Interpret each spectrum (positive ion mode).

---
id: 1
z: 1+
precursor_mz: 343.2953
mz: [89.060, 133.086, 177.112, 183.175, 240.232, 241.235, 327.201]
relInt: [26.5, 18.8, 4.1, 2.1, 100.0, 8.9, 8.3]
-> The ion is C19H39N2O3+. Likely class: Carboxylic acids and derivatives. Confidence 1.00. Retention time: 298 s.
Fragment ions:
- 240.232 C15H30NO+

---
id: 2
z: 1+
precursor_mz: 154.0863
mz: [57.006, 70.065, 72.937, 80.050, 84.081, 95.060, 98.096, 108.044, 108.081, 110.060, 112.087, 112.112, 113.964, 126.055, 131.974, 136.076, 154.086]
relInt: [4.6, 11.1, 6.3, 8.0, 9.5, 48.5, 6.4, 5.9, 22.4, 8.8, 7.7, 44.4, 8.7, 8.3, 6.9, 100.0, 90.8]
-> The ion is C8H12NO2+. Confidence 0.99. Retention time: 538 s.
Fragment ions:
- 70.065 C4H8N+
- 80.050 C5H6N+
- 84.081 C5H10N+
- 98.096 C6H12N+
- 108.044 C6H6NO+
- 108.081 C7H10N+
- 110.060 C6H8NO+
- 126.055 C6H8NO2+
- 136.076 C8H10NO+
- 154.086 precursor

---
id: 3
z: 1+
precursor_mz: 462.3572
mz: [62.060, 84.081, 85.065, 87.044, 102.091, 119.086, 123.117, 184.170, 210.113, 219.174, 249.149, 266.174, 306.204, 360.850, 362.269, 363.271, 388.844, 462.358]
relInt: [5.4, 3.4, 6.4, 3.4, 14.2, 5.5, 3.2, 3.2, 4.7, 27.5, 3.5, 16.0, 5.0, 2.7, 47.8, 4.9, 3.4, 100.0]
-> Ion C28H48NO4+, likely [M+H]+ of C28H47NO4; structure open. Confidence 0.97. Retention time: 330 s.
Fragment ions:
- 62.060 C2H8NO+
- 84.081 C5H10N+
- 85.065 C5H9O+
- 87.044 C4H7O2+
- 102.091 C5H12NO+
- 119.086 C9H11+
- 123.117 C9H15+
- 184.170 C11H22NO+
- 210.113 C11H16NO3+
- 219.174 C15H23O+
- 249.149 C15H21O3+
- 266.174 C15H24NO3+
- 362.269 C22H36NO3+
- 462.358 precursor
Candidates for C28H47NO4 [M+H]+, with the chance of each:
- CC(C)(C)c1cc(CCC(=O)OCCN2C(C)(C)CC(O)CC2(C)C)cc(C(C)(C)C)c1O (in silico): 0.18
- CC(C)(C)c1cc(CCC(=O)OC2CC(C)(C)N(CCO)C(C)(C)C2)cc(C(C)(C)C)c1O: 0.06
- CCCCc1cc(CCC(=O)OCCN2C(C)(C)CC(O)CC2(C)C)cc(CCCC)c1O: 0.05
- not listed: 0.71

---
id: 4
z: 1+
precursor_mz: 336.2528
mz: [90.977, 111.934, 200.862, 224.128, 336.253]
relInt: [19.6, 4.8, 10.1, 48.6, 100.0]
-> The ion is C20H34NO3+. Confidence 0.94. Retention time: 457 s.
Fragment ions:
- 224.128 C12H18NO3+
- 336.253 precursor

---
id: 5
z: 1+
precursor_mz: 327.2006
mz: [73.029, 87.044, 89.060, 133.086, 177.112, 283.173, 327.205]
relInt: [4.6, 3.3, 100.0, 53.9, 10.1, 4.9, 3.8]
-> The ion is C14H31O8+. Likely class: Organooxygen compounds. Confidence 1.00. Retention time: 390 s.
Fragment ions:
- 73.029 C3H5O2+
- 89.060 C4H9O2+
- 133.086 C6H13O3+
- 177.112 C8H17O4+
- 283.173 C12H27O7+
- 327.205 precursor

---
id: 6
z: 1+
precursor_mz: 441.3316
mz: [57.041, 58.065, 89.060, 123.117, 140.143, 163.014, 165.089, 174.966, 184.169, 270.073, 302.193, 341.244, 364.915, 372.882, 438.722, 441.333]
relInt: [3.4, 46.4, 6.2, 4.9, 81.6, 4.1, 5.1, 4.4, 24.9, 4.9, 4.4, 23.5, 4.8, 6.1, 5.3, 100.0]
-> Ion C24H45N2O5+, likely [M+H]+ of C24H44N2O5; structure open. Confidence 0.96. Retention time: 136 s.
Fragment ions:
- 58.065 C3H8N+
- 123.117 C9H15+
- 140.143 C9H18N+
- 184.169 C11H22NO+
- 341.244 C18H33N2O4+
- 441.333 precursor

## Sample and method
MS platform: Q Exactive
Study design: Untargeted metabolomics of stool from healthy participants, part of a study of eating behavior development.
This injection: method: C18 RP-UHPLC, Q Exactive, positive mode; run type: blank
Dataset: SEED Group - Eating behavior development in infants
Tags: Metabolomics
